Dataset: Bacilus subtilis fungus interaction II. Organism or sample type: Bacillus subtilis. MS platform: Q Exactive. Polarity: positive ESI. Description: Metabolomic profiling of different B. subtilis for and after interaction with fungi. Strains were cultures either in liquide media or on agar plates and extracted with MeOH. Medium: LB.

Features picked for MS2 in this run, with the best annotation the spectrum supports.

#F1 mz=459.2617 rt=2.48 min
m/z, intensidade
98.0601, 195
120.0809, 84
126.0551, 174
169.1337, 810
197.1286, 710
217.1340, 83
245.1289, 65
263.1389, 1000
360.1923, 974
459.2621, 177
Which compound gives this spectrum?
Ion C24H35N4O5+, likely [M+H]+ of C24H34N4O5; structure open. Class: Polypeptides. (p = 1.00).
Assigned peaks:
  459.2621 C24H35N4O5+ (precursor)
  360.1923 C19H26N3O4+
  263.1389 C14H19N2O3+
  245.1289 C14H17N2O2+
  217.1340 C13H17N2O+
  197.1286 C10H17N2O2+
  169.1337 C9H17N2O+
  126.0551 C6H8NO2+
  120.0809 C8H10N+
  98.0601 C5H8NO+
Possible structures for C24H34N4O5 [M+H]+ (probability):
  CC(C)C(N)C(=O)N1CCCC1C(=O)N1CCCC1C(=O)NC(Cc1ccccc1)C(=O)O (in silico) 21%
  other 79%

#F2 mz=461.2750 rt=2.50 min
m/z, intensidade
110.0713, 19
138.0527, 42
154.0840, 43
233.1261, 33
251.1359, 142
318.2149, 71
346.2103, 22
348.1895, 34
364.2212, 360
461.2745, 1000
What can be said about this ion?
Ion C22H38N4NaO5+, likely [M+Na]+ of C22H38N4O5; structure open. Class: Polypeptides. (p = 1.00).
Assigned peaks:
  461.2745 C22H38N4NaO5+ (precursor)
  364.2212 C17H31N3NaO4+
  348.1895 C16H27N3NaO4+
  346.2103 C17H29N3NaO3+
  318.2149 C16H29N3NaO2+
  251.1359 C8H19N4O5+
  233.1261 C11H18N2NaO2+
  154.0840 C6H13NNaO2+
  138.0527 C5H9NNaO2+
  110.0713 C5H8N3+
Possible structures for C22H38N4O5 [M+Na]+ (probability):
  CC(C)CC(N)C(=O)N1CCCC1C(=O)NC(CC(C)C)C(=O)N1CCCC1C(=O)O (in silico) 7%
  CCC(C)C(NC(=O)C1CCCN1C(=O)C(N)CC(C)C)C(=O)N1CCCC1C(=O)O (in silico) 5%
  CCC(C)C(N)C(=O)N1CCCC1C(=O)NC(CC(C)C)C(=O)N1CCCC1C(=O)O (in silico) 3%
  other 85%

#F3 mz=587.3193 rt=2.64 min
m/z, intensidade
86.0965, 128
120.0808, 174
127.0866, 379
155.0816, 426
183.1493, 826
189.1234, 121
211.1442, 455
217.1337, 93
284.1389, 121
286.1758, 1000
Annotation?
Ion C29H43N6O7+, likely [M+H]+ of C29H42N6O7; structure open. Class: Polypeptides. (p = 1.00).
Assigned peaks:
  286.1758 C13H24N3O4+
  284.1389 C16H18N3O2+
  217.1337 C13H17N2O+
  211.1442 C11H19N2O2+
  189.1234 C8H17N2O3+
  183.1493 C10H19N2O+
  155.0816 C7H11N2O2+
  127.0866 C6H11N2O+
  120.0808 C8H10N+
  86.0965 C5H12N+
Possible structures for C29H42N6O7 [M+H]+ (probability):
  CC(C)CC(NC(=O)C1CCCN1C(=O)C(Cc1ccccc1)NC(=O)C1CCCN1C(=O)CN)C(=O)NCC(=O)O (in silico) 13%
  CCC(C)C(NC(=O)C1CCCN1C(=O)C(Cc1ccccc1)NC(=O)C1CCCN1C(=O)CN)C(=O)NCC(=O)O (in silico) 6%
  other 81%

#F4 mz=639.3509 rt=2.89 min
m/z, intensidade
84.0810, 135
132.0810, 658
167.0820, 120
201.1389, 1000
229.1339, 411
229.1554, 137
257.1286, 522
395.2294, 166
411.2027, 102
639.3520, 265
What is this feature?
Ion C33H47N6O7+, likely [M+H]+ of C33H46N6O7; structure open. (p = 0.97).
Assigned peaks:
  639.3520 C33H47N6O7+ (precursor)
  411.2027 C22H27N4O4+
  395.2294 C19H31N4O5+
  257.1286 C15H17N2O2+
  229.1554 C11H21N2O3+
  229.1339 C14H17N2O+
  201.1389 C13H17N2+
  167.0820 C8H11N2O2+
  132.0810 C9H10N+
  84.0810 C5H10N+

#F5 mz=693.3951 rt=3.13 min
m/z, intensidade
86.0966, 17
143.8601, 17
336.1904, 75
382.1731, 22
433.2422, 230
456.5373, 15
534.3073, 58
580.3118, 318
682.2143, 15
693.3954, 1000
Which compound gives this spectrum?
Ion C35H54N6NaO7+, likely [M+Na]+ of C35H54N6O7; structure open. Class: Polypeptides. (p = 0.97).
Assigned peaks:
  693.3954 C35H54N6NaO7+ (precursor)
  580.3118 C29H43N5NaO6+
  336.1904 C15H27N3NaO4+
  86.0966 C5H12N+
Possible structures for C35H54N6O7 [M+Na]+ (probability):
  CC(C)CC(NC(=O)C(Cc1ccccc1)NC(=O)C1CCCN1C(=O)C1CCCN1C(=O)C(NC(=O)C(N)C(C)C)C(C)C)C(=O)O 45%
  CCC(C)C(NC(=O)C(Cc1ccccc1)NC(=O)C1CCCN1C(=O)C1CCCN1C(=O)C(NC(=O)C(N)C(C)C)C(C)C)C(=O)O (in silico) 5%
  other 50%

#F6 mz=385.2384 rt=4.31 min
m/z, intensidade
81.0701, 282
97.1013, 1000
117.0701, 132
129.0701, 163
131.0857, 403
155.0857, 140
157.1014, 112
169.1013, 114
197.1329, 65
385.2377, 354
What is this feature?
Ion formula C24H33O4+; adduct and structure open. (p = 1.00).
Assigned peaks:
  385.2377 C24H33O4+ (precursor)
  197.1329 C15H17+
  169.1013 C13H13+
  157.1014 C12H13+
  155.0857 C12H11+
  131.0857 C10H11+
  129.0701 C10H9+
  117.0701 C9H9+
  97.1013 C7H13+
  81.0701 C6H9+

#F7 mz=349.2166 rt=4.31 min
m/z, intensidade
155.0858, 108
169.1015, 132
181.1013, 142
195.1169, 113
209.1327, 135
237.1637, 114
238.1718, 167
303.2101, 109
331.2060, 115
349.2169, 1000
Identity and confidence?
Ion formula C24H29O2+; adduct and structure open. (p = 0.99).
Assigned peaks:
  349.2169 C24H29O2+ (precursor)
  331.2060 C24H27O+
  303.2101 C23H27+
  238.1718 C18H22+•
  237.1637 C18H21+
  209.1327 C16H17+
  195.1169 C15H15+
  181.1013 C14H13+
  169.1015 C13H13+
  155.0858 C12H11+

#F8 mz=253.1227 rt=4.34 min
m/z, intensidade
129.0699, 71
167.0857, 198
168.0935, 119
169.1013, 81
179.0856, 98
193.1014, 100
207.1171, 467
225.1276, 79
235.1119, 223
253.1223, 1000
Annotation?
Ion formula C17H17O2+; adduct and structure open. (p = 0.99).
Assigned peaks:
  253.1223 C17H17O2+ (precursor)
  235.1119 C17H15O+
  225.1276 C16H17O+
  207.1171 C16H15+
  193.1014 C15H13+
  179.0856 C14H11+
  169.1013 C13H13+
  168.0935 C13H12+•
  167.0857 C13H11+
  129.0699 C10H9+

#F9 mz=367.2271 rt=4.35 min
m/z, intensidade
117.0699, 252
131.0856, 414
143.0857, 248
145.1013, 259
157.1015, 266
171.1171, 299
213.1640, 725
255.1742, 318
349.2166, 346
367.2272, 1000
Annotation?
Ion formula C24H31O3+; adduct and structure open. (p = 1.00).
Assigned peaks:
  367.2272 C24H31O3+ (precursor)
  349.2166 C24H29O2+
  255.1742 C18H23O+
  213.1640 C16H21+
  171.1171 C13H15+
  157.1015 C12H13+
  145.1013 C11H13+
  143.0857 C11H11+
  131.0856 C10H11+
  117.0699 C9H9+

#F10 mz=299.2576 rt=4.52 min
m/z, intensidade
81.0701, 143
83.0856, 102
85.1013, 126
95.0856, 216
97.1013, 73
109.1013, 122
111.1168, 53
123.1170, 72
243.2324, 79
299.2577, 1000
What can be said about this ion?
Ion formula C18H35O3+; adduct and structure open. (p = 1.00).
Assigned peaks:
  299.2577 C18H35O3+ (precursor)
  243.2324 C15H31O2+
  123.1170 C9H15+
  111.1168 C8H15+
  109.1013 C8H13+
  97.1013 C7H13+
  95.0856 C7H11+
  85.1013 C6H13+
  83.0856 C6H11+
  81.0701 C6H9+

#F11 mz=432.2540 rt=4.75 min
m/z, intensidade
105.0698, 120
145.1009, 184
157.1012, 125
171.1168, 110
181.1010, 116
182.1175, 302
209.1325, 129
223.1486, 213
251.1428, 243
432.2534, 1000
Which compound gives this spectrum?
Ion formula C28H34NO3+; adduct and structure open. (p = 0.96).
Assigned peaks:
  432.2534 C28H34NO3+ (precursor)
  251.1428 C18H19O+
  223.1486 C17H19+
  209.1325 C16H17+
  182.1175 C10H16NO2+
  181.1010 C14H13+
  171.1168 C13H15+
  157.1012 C12H13+
  145.1009 C11H13+
  105.0698 C8H9+

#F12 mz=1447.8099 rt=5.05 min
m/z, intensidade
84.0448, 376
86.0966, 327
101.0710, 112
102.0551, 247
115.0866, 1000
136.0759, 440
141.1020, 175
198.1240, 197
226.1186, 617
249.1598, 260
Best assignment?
Ion formula C72H111N12O19+; adduct and structure open. Class: Peptidomimetics. (p = 0.98).
Assigned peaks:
  249.1598 C14H21N2O2+
  226.1186 C10H16N3O3+
  198.1240 C9H16N3O2+
  141.1020 C7H13N2O+
  136.0759 C8H10NO+
  115.0866 C5H11N2O+
  102.0551 C4H8NO2+
  101.0710 C4H9N2O+
  86.0966 C5H12N+
  84.0448 C4H6NO+

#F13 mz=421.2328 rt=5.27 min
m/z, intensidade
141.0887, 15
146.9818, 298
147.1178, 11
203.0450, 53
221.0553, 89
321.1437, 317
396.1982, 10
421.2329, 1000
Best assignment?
Ion C18H39NaO7P+, likely [M+Na]+ of C18H39O7P; structure open. Class: Organic phosphoric acids and derivatives. (p = 1.00).
Assigned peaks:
  421.2329 C18H39NaO7P+ (precursor)
  321.1437 C12H27NaO6P+
  221.0553 C6H15NaO5P+
  203.0450 C6H13NaO4P+
  146.9818 C2H5NaO4P+
  141.0887 C6H14NaO2+
Possible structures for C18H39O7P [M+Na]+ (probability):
  Tri(butoxyethyl)phosphate, CCCCOCCOP(=O)(OCCOCCCC)OCCOCCCC 17%
  other 83%

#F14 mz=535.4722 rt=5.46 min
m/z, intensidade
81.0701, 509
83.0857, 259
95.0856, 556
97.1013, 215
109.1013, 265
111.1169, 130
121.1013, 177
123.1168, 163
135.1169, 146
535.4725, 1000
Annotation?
Ion formula C34H63O4+; adduct and structure open. Class: Glycerolipids. (p = 0.99).
Assigned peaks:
  535.4725 C34H63O4+ (precursor)
  135.1169 C10H15+
  123.1168 C9H15+
  121.1013 C9H13+
  111.1169 C8H15+
  109.1013 C8H13+
  97.1013 C7H13+
  95.0856 C7H11+
  83.0857 C6H11+
  81.0701 C6H9+

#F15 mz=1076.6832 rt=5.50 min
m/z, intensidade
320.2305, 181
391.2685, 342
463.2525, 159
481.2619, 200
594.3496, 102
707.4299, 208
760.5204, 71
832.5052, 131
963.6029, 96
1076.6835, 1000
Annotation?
Ion formula C53H95N7NaO14+; adduct and structure open. Class: Carboxylic acids and derivatives. (p = 0.93).
Assigned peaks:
  1076.6835 C53H95N7NaO14+ (precursor)
  707.4299 C32H64N2NaO13+

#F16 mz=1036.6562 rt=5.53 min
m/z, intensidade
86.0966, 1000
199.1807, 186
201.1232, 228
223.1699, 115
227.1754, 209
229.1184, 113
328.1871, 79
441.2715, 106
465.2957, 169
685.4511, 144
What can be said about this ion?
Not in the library, but it fragments like Surfactin B (CC(C)CCCCCCCCC1CC(=O)NC(CCC(=O)O)C(=O)NC(CC(C)C)C(=O)NC(CC(C)C)C(=O)NC(C(C)C)C(=O)NC(CC(=O)O)C(=O)NC(CC(C)C)C(=O)NC(CC(C)C)C(=O)O1) offset by +13.9793 = +O -H2. Formula C52H89N7O14, [M+H]+. Most simply CH2 oxidized to a carbonyl, position undetermined. Treat the relationship as a lead only.
Assigned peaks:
  465.2957 C25H41N2O6+
  441.2715 C21H37N4O6+
  328.1871 C15H26N3O5+
  229.1184 C10H17N2O4+
  227.1754 C12H23N2O2+
  223.1699 C14H23O2+
  201.1232 C9H17N2O3+
  199.1807 C11H23N2O+
  86.0966 C5H12N+

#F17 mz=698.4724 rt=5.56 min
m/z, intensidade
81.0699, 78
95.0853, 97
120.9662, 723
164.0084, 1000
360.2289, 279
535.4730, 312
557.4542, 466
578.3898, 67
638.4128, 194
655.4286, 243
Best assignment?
Ion C36H70NNaO8P+, likely [M+Na]+ of C36H70NO8P; structure open. Class: Glycerophospholipids. (p = 0.95).
Assigned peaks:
  557.4542 C34H62NaO4+
  535.4730 C34H63O4+
  360.2289 C16H36NNaO4P+
  164.0084 C2H8NNaO4P+
  95.0853 C7H11+
  81.0699 C6H9+

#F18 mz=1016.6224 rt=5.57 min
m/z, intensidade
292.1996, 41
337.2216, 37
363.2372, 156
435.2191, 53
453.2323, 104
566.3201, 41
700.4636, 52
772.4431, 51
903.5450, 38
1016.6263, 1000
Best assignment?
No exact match. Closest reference: Surfactin B, CC(C)CCCCCCCCC1CC(=O)NC(CCC(=O)O)C(=O)NC(CC(C)C)C(=O)NC(CC(C)C)C(=O)NC(C(C)C)C(=O)NC(CC(=O)O)C(=O)NC(CC(C)C)C(=O)NC(CC(C)C)C(=O)O1 ([M+Na]+ 1044.6567), shifted by -28.0313 (-C2H4). That gives C50H87N7O13 ([M+Na]+). Most simply C2H4 fewer (chain two carbons shorter), position undetermined. The scaffold is a hypothesis.
Assigned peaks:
  1016.6263 C50H87N7NaO13+ (precursor)
  772.4431 C33H63N7NaO12+
  292.1996 C14H27N3NaO2+

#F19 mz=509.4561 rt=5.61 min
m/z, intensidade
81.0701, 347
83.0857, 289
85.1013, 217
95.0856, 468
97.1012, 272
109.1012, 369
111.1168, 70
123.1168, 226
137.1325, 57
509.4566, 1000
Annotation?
Ion formula probably C32H61O4+. May be an in-source fragment. (p = 0.81).
Assigned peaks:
  509.4566 C32H61O4+ (precursor)
  137.1325 C10H17+
  123.1168 C9H15+
  111.1168 C8H15+
  109.1012 C8H13+
  97.1012 C7H13+
  95.0856 C7H11+
  85.1013 C6H13+
  83.0857 C6H11+
  81.0701 C6H9+

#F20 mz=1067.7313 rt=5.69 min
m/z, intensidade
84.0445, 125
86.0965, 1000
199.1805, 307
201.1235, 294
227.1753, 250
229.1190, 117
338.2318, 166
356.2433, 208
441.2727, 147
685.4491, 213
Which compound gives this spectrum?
Surfactin D, CC(C)CCCCCCCCCCC1CC(=O)NC(CCC(=O)O)C(=O)NC(CC(C)C)C(=O)NC(CC(C)C)C(=O)NC(C(C)C)C(=O)NC(CC(=O)O)C(=O)NC(CC(C)C)C(=O)NC(CC(C)C)C(=O)O1 or a close isomer (C54H95N7O13, [M+NH4]+). Class: Peptidomimetics. (p = 0.96).
Assigned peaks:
  441.2727 C22H33N8O2+
  356.2433 C19H34NO5+
  338.2318 C17H30N4O3+•
  227.1753 C12H23N2O2+
  201.1235 C9H17N2O3+
  199.1805 C11H23N2O+
  86.0965 C5H12N+
  84.0445 C4H6NO+

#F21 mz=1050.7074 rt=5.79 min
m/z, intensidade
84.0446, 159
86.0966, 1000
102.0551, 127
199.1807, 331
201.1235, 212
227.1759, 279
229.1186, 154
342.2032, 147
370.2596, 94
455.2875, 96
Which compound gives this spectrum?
Ion C54H96N7O13+, likely [M+H]+ of C54H95N7O13; structure open. Class: Peptidomimetics. (p = 0.96).
Assigned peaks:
  455.2875 C22H39N4O6+
  229.1186 C10H17N2O4+
  227.1759 C12H23N2O2+
  201.1235 C9H17N2O3+
  199.1807 C11H23N2O+
  102.0551 C4H8NO2+
  86.0966 C5H12N+
  84.0446 C4H6NO+
Possible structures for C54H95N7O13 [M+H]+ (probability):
  CC(C)CCCCCCCCCC1CC(=O)NC(CCC(=O)O)C(=O)NC(CC(C)C)C(=O)NC(CC(C)C)C(=O)NC(CC(C)C)C(=O)NC(CC(=O)O)C(=O)NC(CC(C)C)C(=O)NC(CC(C)C)C(=O)O1 (in silico) 19%
  [Ile4,7]Surfactin, CCCCCCCCCCCCC1CC(=O)NC(CCC(=O)O)C(=O)NC(CC(C)C)C(=O)NC(CC(C)C)C(=O)NC(C(C)CC)C(=O)NC(CC(=O)O)C(=O)NC(CC(C)C)C(=O)NC(C(C)CC)C(=O)O1 3%
  other 78%

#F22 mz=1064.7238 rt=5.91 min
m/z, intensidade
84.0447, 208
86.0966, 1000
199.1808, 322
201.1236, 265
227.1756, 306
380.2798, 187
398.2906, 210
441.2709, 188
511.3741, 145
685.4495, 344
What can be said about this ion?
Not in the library, but it fragments like Surfactin A (CC(C)CCCCCCCC1CC(=O)NC(CCC(=O)O)C(=O)NC(CC(C)C)C(=O)NC(CC(C)C)C(=O)NC(C(C)C)C(=O)NC(CC(=O)O)C(=O)NC(CC(C)C)C(=O)NC(CC(C)C)C(=O)O1) offset by +56.0626 = +C4H8. Formula C55H97N7O13, [M+H]+.
Assigned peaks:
  511.3741 C28H51N2O6+
  380.2798 C22H38NO4+
  227.1756 C12H23N2O2+
  201.1236 C9H17N2O3+
  199.1808 C11H23N2O+
  86.0966 C5H12N+
  84.0447 C4H6NO+

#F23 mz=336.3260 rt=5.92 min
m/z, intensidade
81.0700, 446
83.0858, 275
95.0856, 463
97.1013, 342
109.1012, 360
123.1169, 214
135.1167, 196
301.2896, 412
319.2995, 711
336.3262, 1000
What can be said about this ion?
Ion formula C22H42NO+; adduct and structure open. (p = 0.99).
Assigned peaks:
  336.3262 C22H42NO+ (precursor)
  319.2995 C22H39O+
  301.2896 C22H37+
  135.1167 C10H15+
  123.1169 C9H15+
  109.1012 C8H13+
  97.1013 C7H13+
  95.0856 C7H11+
  83.0858 C6H11+
  81.0700 C6H9+

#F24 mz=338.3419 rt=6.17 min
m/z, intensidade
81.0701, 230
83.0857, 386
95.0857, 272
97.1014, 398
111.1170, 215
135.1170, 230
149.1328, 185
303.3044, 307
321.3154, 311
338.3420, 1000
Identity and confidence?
Ion C22H44NO+, likely [M+H]+ of C22H43NO; structure open. Class: Fatty Acyls. (p = 0.97).
Assigned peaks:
  338.3420 C22H44NO+ (precursor)
  321.3154 C22H41O+
  303.3044 C22H39+
  149.1328 C11H17+
  135.1170 C10H15+
  111.1170 C8H15+
  97.1014 C7H13+
  95.0857 C7H11+
  83.0857 C6H11+
  81.0701 C6H9+

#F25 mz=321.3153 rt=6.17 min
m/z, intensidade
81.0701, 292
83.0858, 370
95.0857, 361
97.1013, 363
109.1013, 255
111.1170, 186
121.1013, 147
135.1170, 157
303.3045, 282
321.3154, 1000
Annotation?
Ion formula C22H41O+; adduct and structure open. Class: Fatty Acyls. (p = 1.00).
Assigned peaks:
  321.3154 C22H41O+ (precursor)
  303.3045 C22H39+
  135.1170 C10H15+
  121.1013 C9H13+
  111.1170 C8H15+
  109.1013 C8H13+
  97.1013 C7H13+
  95.0857 C7H11+
  83.0858 C6H11+
  81.0701 C6H9+

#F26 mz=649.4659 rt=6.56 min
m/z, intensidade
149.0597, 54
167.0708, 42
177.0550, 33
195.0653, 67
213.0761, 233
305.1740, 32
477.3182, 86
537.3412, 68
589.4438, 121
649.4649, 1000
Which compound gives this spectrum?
Ion C36H66NaO8+, likely [M+Na]+ of C36H66O8; structure open. Class: Carboxylic acids and derivatives. (p = 0.92).
Assigned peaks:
  649.4649 C36H66NaO8+ (precursor)
  589.4438 C34H62NaO6+
  537.3412 C28H50NaO8+
  477.3182 C26H46NaO6+
  213.0761 C10H13O5+
  195.0653 C10H11O4+
  177.0550 C10H9O3+
  167.0708 C9H11O3+
  149.0597 C9H9O2+

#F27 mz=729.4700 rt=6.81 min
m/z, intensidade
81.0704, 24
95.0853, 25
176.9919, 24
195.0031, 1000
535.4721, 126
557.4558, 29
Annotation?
Ion C37H71NaO10P+, likely [M+Na]+ of C37H71O10P; structure open. Class: Glycerophospholipids. (p = 0.97).
Assigned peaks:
  535.4721 C34H63O4+
  195.0031 C3H9NaO6P+

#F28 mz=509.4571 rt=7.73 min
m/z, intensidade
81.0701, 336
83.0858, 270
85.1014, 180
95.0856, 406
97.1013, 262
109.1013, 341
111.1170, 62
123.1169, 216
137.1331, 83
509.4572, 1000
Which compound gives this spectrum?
Ion formula probably C32H61O4+. (p = 0.81).
Assigned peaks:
  509.4572 C32H61O4+ (precursor)
  137.1331 C10H17+
  123.1169 C9H15+
  111.1170 C8H15+
  109.1013 C8H13+
  97.1013 C7H13+
  95.0856 C7H11+
  85.1014 C6H13+
  83.0858 C6H11+
  81.0701 C6H9+
